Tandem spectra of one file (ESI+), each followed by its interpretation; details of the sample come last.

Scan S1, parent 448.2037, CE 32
strong (>30%): 147.0764 [C5H11N2O3+] 187.1076 [C8H15N2O3+] 234.1084 [C8H16N3O5+] 317.1160
medium (5-30%): 60.0445 [C2H6NO+] 72.0809 [C4H10N+] 86.0967 [C5H12N+] 105.0663 [C3H9N2O2+] 130.0499 [C5H8NO3+] 142.0868 [C7H12NO2+] 158.0267 170.0457 199.0717 [C8H11N2O4+] 215.1028 [C9H15N2O4+] 216.0988 [C8H14N3O4+] 217.0814 [C8H13N2O5+] 271.1132 [C8H19N2O8+ (C9H11N3O lost)] 289.1211 299.1059
weak (<5%): 84.0451 [C4H6NO+] 127.0869 [C6H11N2O+] 169.0972 186.0229 188.0364 302.1350 [C12H20N3O6+ (C5H10N2O3 lost)] 317.1979 318.1190 430.1942 [C17H28N5O8+ (H2O lost)]
Result: Ion C17H30N5O9+, likely [M+H]+ of C17H29N5O9; structure open. Class: Polypeptides. Retention 1.9 min.
Ranked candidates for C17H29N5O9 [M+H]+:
- CC(C)C(NC(=O)C(N)CC(=O)O)C(=O)NC(CO)C(=O)NC(CCC(N)=O)C(=O)O (in silico) 0.21
- other 0.79

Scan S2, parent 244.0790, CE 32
strong (>30%): 244.0793 [precursor]
medium (5-30%): 226.0687 [C8H13NNaO5+ (H2O lost)]
weak (<5%): 61.0152 61.0229 124.0362 [C4H7NNaO2+ (C4H8O4 lost)] 129.0652 143.0316 [C4H8NaO4+ (C4H7NO2 lost)] 148.0378 227.0663
Result: N-acetylglucosamine, C8H15NO6, [M+Na]+, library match (level 2). SMILES CC(O)=NC1C(O)OC(CO)C(O)C1O Ambiguous: N-Acetyl-D-Mannosamine (CC(O)=NC(C=O)C(O)C(O)C(O)CO) fits too. Retention 1.9 min.

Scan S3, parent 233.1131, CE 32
strong (>30%): 72.0809 [C4H10N+ (C5H7NO5 lost)] 86.0965 [C5H12N+ (C4H5NO5 lost)] 88.0397 [C3H6NO2+ (C6H11NO3 lost)] 118.0863 [C5H12NO2+ (C4H5NO3 lost)] 127.0864 [C6H11N2O+ (C3H6O4 lost)] 152.0713 [C8H10NO2+ (CH7NO3 lost)] 187.1081 [C8H15N2O3+ (CH2O2 lost)] 198.0763 [C9H12NO4+ (H2O + NH3 lost)] 216.0547 233.1106 [precursor]
medium (5-30%): 84.9595 87.0998 102.0905 [C5H12NO+ (C4H5NO4 lost)] 132.1019 [C6H14NO2+ (C3H3NO3 lost)] 142.0861 [C7H12NO2+ (C2H5NO3 lost)] 169.0985 170.0813 [C8H12NO3+ (CH5NO2 lost)] 173.0935 206.0703 214.9243 215.1025 [C9H15N2O4+ (H2O lost)]
Result: Ion C9H17N2O5+, likely [M+H]+ of C9H16N2O5; structure open. Retention 1.9 min.
Ranked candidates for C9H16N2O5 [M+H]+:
- Aspartyl-Valine, CC(C)C(NC(=O)C(N)CC(=O)O)C(=O)O 0.18
- other 0.82

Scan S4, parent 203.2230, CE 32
strong (>30%): 112.1121 129.1387 [C7H17N2+ from *CCCCNCCCN]
medium (5-30%): 84.0808 [C5H10N+ (C5H17N3 lost)] 126.0551 138.0550 144.0656 203.2230 [precursor]
weak (<5%): 58.0655 [C3H8N+ (C7H19N3 lost)] 72.0807 [C4H10N+ (C6H17N3 lost)] 84.0444 85.0286 96.0440 98.0598 158.1180 168.0664 186.0762
Result: [M+H]+, C10H26N4, NCCCNCCCCNCCCN, Spermine [level 2] Regioisomers cannot be ruled out by MS2. Retention 1.9 min.

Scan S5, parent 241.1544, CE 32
strong (>30%): 241.1547 [precursor]
weak (<5%): 58.0654 [C3H8N+ (C9H13NO3 lost)] 84.0809 [C5H10N+ (C7H11NO3 lost)] 128.1068 [C7H14NO+ (C5H7NO2 lost)] 196.0972 [C10H14NO3+ (C2H7N lost)]
Result: Ion formula C12H21N2O3+; adduct and structure open. Retention 1.9 min.

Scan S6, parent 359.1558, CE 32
strong (>30%): 87.0553 [C3H7N2O+] 116.0706 [C5H10NO2+] 196.0605 [C9H10NO4+ (C5H13N3O3 lost)] 213.0867 [C9H13N2O4+ (C5H10N2O3 lost)] 230.1138 [C9H16N3O4+ (C5H7NO3 lost)]
medium (5-30%): 70.0287 [C3H4NO+] 70.0651 [C4H8N+] 129.0663 [C5H9N2O2+] 171.0766 [C7H11N2O3+ (C7H12N2O4 lost)] 195.0764 [C9H11N2O3+ (C5H12N2O4 lost)] 212.1031 [C9H14N3O3+ (C5H9NO4 lost)] 216.0976 [C8H14N3O4+ (C6H9NO3 lost)] 227.0658 [C9H11N2O5+ (C5H12N2O2 lost)] 244.0926 [C9H14N3O5+ (C5H9NO2 lost)] 359.1555 [precursor]
weak (<5%): 83.0606 84.0450 86.0963 116.0331 125.0715 130.0500 181.0604 195.1149
Result: Ion C14H23N4O7+, likely [M+H]+ of C14H22N4O7; structure open. Retention 1.9 min.
Ranked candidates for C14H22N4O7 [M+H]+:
- Glu-Asn-Pro, NC(=O)CC(NC(=O)C(N)CCC(=O)O)C(=O)N1CCCC1C(=O)O 0.07
- NC(=O)CC(NC(=O)CCC(N)C(=O)O)C(=O)N1CCCC1C(=O)O (in silico) 0.06
- other 0.87

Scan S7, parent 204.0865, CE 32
strong (>30%): 126.0551 [C6H8NO2+ (C2H6O3 lost)] 138.0550 [C7H8NO2+ (CH6O3 lost)] 144.0656 [C6H10NO3+ (C2H4O2 lost)] 158.1176
medium (5-30%): 84.0444 [C4H6NO+ (C4H8O4 lost)] 85.0285 [C4H5O2+ (C4H9NO3 lost)] 86.0964 [C5H12N+ (C3H2O5 lost)] 96.0441 [C5H6NO+ (C3H8O4 lost)] 98.0601 [C5H8NO+ (C3H6O4 lost)] 112.1117 113.1157 129.1389 130.1422 145.0490 [C6H9O4+ (C2H5NO lost)] 168.0657 [C8H10NO3+ (2 H2O lost)] 186.0767 [C8H12NO4+ (H2O lost)]
weak (<5%): 60.0446 [C2H6NO+ (C6H8O4 lost)] 60.0810 69.0700 84.0812 90.0549 97.0286 [C5H5O2+ (C3H9NO3 lost)] 109.0283 127.0392 128.1071 140.1068 162.0766 186.1129
Result: Ion formula C8H14NO5+; adduct and structure open. Retention 1.9 min.

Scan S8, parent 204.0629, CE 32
strong (>30%): 112.1121 126.0551 [C6H8NO2+ (C3H3NaO lost)] 129.1387 138.0550 [C7H8NO2+ (C2H3NaO lost)] 144.0655 [C6H10NO3+ (C3HNa lost)] 158.1177
medium (5-30%): 60.0445 [C2H6NO+ (C7H5NaO2 lost)] 84.0444 [C4H6NO+ (C5H5NaO2 lost)] 84.0808 [C5H10N+ (C4HNaO3 lost)] 85.0285 [C4H5O2+ (C5H6NNaO lost)] 86.0962 96.0440 [C5H6NO+ (C4H5NaO2 lost)] 98.0601 [C5H8NO+ (C4H3NaO2 lost)] 113.1157 130.1422 145.0497 168.0659 [C8H10NO3+ (CHNa lost)] 186.0757 204.0629 [precursor]
weak (<5%): 58.0652 60.0808 72.0807 90.0549 97.0282 109.0284 [C6H5O2+ (C3H6NNaO lost)] 127.0389 [C6H7O3+ (C3H4NNa lost)] 140.1071 162.0754
Result: Tyrosine, NC(Cc1ccc(O)cc1)C(=O)O; C9H11NO3, [M+Na]+. No standard was run. Class: Carboxylic acids and derivatives. Another ion of the same compound would help confirm this. Retention 1.9 min.

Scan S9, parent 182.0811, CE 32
strong (>30%): 123.0441 [C7H7O2+ (C2H5NO lost)] 136.0757 [C8H10NO+ (CH2O2 lost)] 165.0548 [C9H9O3+ (NH3 lost)]
medium (5-30%): 91.0543 [C7H7+ (C2H5NO3 lost)] 119.0493 [C8H7O+ (CH5NO2 lost)] 147.0440 [C9H7O2+ (H2O + NH3 lost)] 182.0815 [precursor]
weak (<5%): 95.0492 [C6H7O+ (C3H5NO2 lost)] 105.9351 117.9342 149.9616 165.0793
Result: C9H11NO3, seen as [M+H]+. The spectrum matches Tyrosine, NC(Cc1ccc(O)cc1)C(=O)O (MSI level 2). Retention 1.9 min.

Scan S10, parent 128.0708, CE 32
strong (>30%): 82.0652 [C5H8N+ (CH2O2 lost)] 128.0704 [precursor]
medium (5-30%): 55.0545 [C4H7+ (C2H3NO2 lost)] 100.0759 [C5H10NO+ (CO lost)]
weak (<5%): 57.0449 84.0809 86.0599 110.0602 112.1120
Result: Ion formula C6H10NO2+; adduct and structure open. Retention 1.9 min.
Ranked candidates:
- O=C(O)C1=NCCCC1 as [M+H]+ 0.26
- Isoguvacine, O=C(O)C1=CCNCC1 as [M+H]+ 0.07
- O=C(O)C1CCC(O)CN1 as [M+H-H2O]+ 0.04
- 4-Methylene-proline, C=C1CNC(C(=O)O)C1 as [M+H]+ 0.04
- other 0.59

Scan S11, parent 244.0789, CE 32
strong (>30%): 244.0793 [precursor]
medium (5-30%): 226.0688 [C8H13NNaO5+ (H2O lost)]
weak (<5%): 61.0157 61.0224 85.0282 124.0369 [C4H7NNaO2+ (C4H8O4 lost)] 129.0659 143.0320 [C4H8NaO4+ (C4H7NO2 lost)] 148.0356 185.0826 227.0646
Result: Neutral formula C8H15NO6 ([M+Na]+); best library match N-acetylglucosamine, SMILES OC1C(CO)OC(O)C(N=C(C)O)C1O. The isomer N-Acetyl-D-Mannosamine (CC(O)=NC(C=O)C(O)C(O)C(O)CO) fits about as well. Retention 1.9 min.

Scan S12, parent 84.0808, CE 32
strong (>30%): 56.0498 [C3H6N+ (C2H4 lost)] 84.0808 [precursor]
medium (5-30%): 71.9520
weak (<5%): 55.0546 [C4H7+ (CH3N lost)] 56.9649 57.0337 57.0702 [C4H9+ (HCN lost)] 67.0547 [C5H7+ (NH3 lost)] 69.0572
Result: Ion formula C5H10N+; adduct and structure open. Retention 1.9 min.
Ranked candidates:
- Prolinol, OCC1CCCN1 as [M+H-H2O]+ 0.07
- piperidin-3-ol, OC1CCCNC1 as [M+H-H2O]+ 0.07
- Tetrahydropyridine, C1=CNCCC1 as [M+H]+ 0.05
- other 0.81

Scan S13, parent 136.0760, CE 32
strong (>30%): 91.0543 [C7H7+ (CH3NO lost)] 119.0492 [C8H7O+ (NH3 lost)] 136.0757 [precursor]
medium (5-30%): 90.9479 118.0648 [C8H8N+ (H2O lost)]
weak (<5%): 55.9344 71.9292 72.9371 74.9526 81.0697 86.0961 89.9398 92.0580 107.0487 107.9497 108.0535 108.0797 108.9590 109.0646 118.9424 120.0525
Result: Ion formula C8H10NO+; adduct and structure open. May be an in-source fragment. Retention 1.9 min.

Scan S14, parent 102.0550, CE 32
strong (>30%): 60.0447 [C2H6NO+ (C2H2O lost)] 84.9598 85.0285 [C4H5O2+ (NH3 lost)] 102.0552 [precursor]
medium (5-30%): 56.0498 [C3H6N+ (CH2O2 lost)] 57.0336 [C3H5O+ (CH3NO lost)] 58.0654 [C3H8N+ (CO2 lost)] 71.0730 71.9517 72.0810 74.0600 [C3H8NO+ (CO lost)] 84.0444 [C4H6NO+ (H2O lost)] 87.0680
weak (<5%): 56.9649 57.0577 57.0701 84.0806 85.0649 85.0887
Result: Ion formula C4H8NO2+; adduct and structure open. May be an in-source fragment. Retention 1.9 min.

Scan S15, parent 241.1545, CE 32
strong (>30%): 241.1548 [precursor]
weak (<5%): 58.0654 [C3H8N+ (C9H13NO3 lost)] 84.0810 [C5H10N+ (C7H11NO3 lost)] 128.1070 [C7H14NO+ (C5H7NO2 lost)] 196.0969 [C10H14NO3+ (C2H7N lost)]
Result: Ion formula C12H21N2O3+; adduct and structure open. Retention 2.0 min.

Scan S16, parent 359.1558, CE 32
strong (>30%): 87.0553 [C3H7N2O+] 116.0705 [C5H10NO2+] 195.0761 [C9H11N2O3+ (C5H12N2O4 lost)] 196.0597 [C9H10NO4+ (C5H13N3O3 lost)] 213.0859 230.1140 [C9H16N3O4+ (C5H7NO3 lost)]
medium (5-30%): 70.0286 [C3H4NO+] 70.0653 [C4H8N+] 84.0442 [C4H6NO+] 84.0806 [C5H10N+] 86.0961 [C5H12N+] 110.0715 [C5H8N3+] 120.0810 [C8H10N+] 129.0668 [C5H9N2O2+] 129.1021 [C6H13N2O+] 132.1007 171.0758 [C7H11N2O3+ (C7H12N2O4 lost)] 212.1031 [C9H14N3O3+ (C5H9NO4 lost)] 216.0988 [C8H14N3O4+ (C6H9NO3 lost)] 227.0649 244.0923 [C9H14N3O5+ (C5H9NO2 lost)] 315.1322
Result: Ion C14H23N4O7+, likely [M+H]+ of C14H22N4O7; structure open. Retention 2.0 min.
Ranked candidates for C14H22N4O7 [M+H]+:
- Glu-Asn-Pro, NC(=O)CC(NC(=O)C(N)CCC(=O)O)C(=O)N1CCCC1C(=O)O 0.07
- NC(=O)CC(NC(=O)CCC(N)C(=O)O)C(=O)N1CCCC1C(=O)O (in silico) 0.06
- other 0.87

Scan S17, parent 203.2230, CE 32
strong (>30%): 112.1122 129.1388 [C7H17N2+ from *CCCCNCCCN]
medium (5-30%): 84.0809 [C5H10N+ (C5H17N3 lost)] 126.0553 138.0547 203.2228 [precursor]
weak (<5%): 58.0654 [C3H8N+ (C7H19N3 lost)] 72.0811 [C4H10N+ (C6H17N3 lost)] 84.0445 85.0285 144.0653 158.1178 186.0765
Result: C10H26N4, seen as [M+H]+. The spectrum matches Spermine, NCCCNCCCCNCCCN (MSI level 2). Retention 2.0 min.

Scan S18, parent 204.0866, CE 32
strong (>30%): 85.0285 [C4H5O2+ (C4H9NO3 lost)] 126.0550 [C6H8NO2+ (C2H6O3 lost)] 130.1422 138.0550 [C7H8NO2+ (CH6O3 lost)] 144.0656 [C6H10NO3+ (C2H4O2 lost)]
medium (5-30%): 60.0447 [C2H6NO+ (C6H8O4 lost)] 84.0445 [C4H6NO+ (C4H8O4 lost)] 96.0445 [C5H6NO+ (C3H8O4 lost)] 97.0280 [C5H5O2+ (C3H9NO3 lost)] 98.0597 [C5H8NO+ (C3H6O4 lost)] 112.1121 113.1157 129.1387 145.0488 [C6H9O4+ (C2H5NO lost)] 158.1178 168.0658 [C8H10NO3+ (2 H2O lost)] 185.9274 186.0762 [C8H12NO4+ (H2O lost)]
weak (<5%): 60.0813 [C3H10N+ (C5H4O5 lost)] 81.0340 84.0812 86.0966 [C5H12N+ (C3H2O5 lost)] 109.0288 118.9425 127.0394 [C6H7O3+ (C2H7NO2 lost)] 134.0613 162.0772 [C6H12NO4+ (C2H2O lost)] 204.0900
Result: Ion formula C8H14NO5+; adduct and structure open. Class: Organooxygen compounds. Retention 2.0 min.

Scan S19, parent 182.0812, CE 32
strong (>30%): 123.0441 [C7H7O2+ (C2H5NO lost)] 136.0759 [C8H10NO+ (CH2O2 lost)] 165.0547 [C9H9O3+ (NH3 lost)]
medium (5-30%): 105.9346 119.0495 [C8H7O+ (CH5NO2 lost)] 147.0441 [C9H7O2+ (H2O + NH3 lost)] 149.9617 182.0818 [precursor]
weak (<5%): 72.9374 89.9392 91.0541 [C7H7+ (C2H5NO3 lost)] 95.0492 [C6H7O+ (C3H5NO2 lost)] 117.9352 131.9502
Result: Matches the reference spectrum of Tyrosine. Formula C9H11NO3, ion [M+H]+, structure NC(Cc1ccc(O)cc1)C(=O)O. Retention 2.0 min.

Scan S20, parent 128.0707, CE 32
strong (>30%): 82.0652 [C5H8N+ (CH2O2 lost)] 128.0704 [precursor]
medium (5-30%): 55.0544 [C4H7+ (C2H3NO2 lost)] 100.0753 [C5H10NO+ (CO lost)]
weak (<5%): 57.0447 68.9971 83.0491 83.0691 84.0445 84.0809 86.0602 110.0595 111.0431 112.1117
Result: Ion formula C6H10NO2+; adduct and structure open. Retention 2.0 min.

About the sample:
Organism or sample type: Homo sapiens
Instrument: Thermo Q Exactive HF-X Orbitrap
Sample: clinical group: normal semen quality; birth outcome: Live birth; material: seminal plasma; seminal quality: NSQ; chromatography: Reversed phase; Acquity UPLC HSS T3 C18 (100 x 2.1mm, 1.8um)
Data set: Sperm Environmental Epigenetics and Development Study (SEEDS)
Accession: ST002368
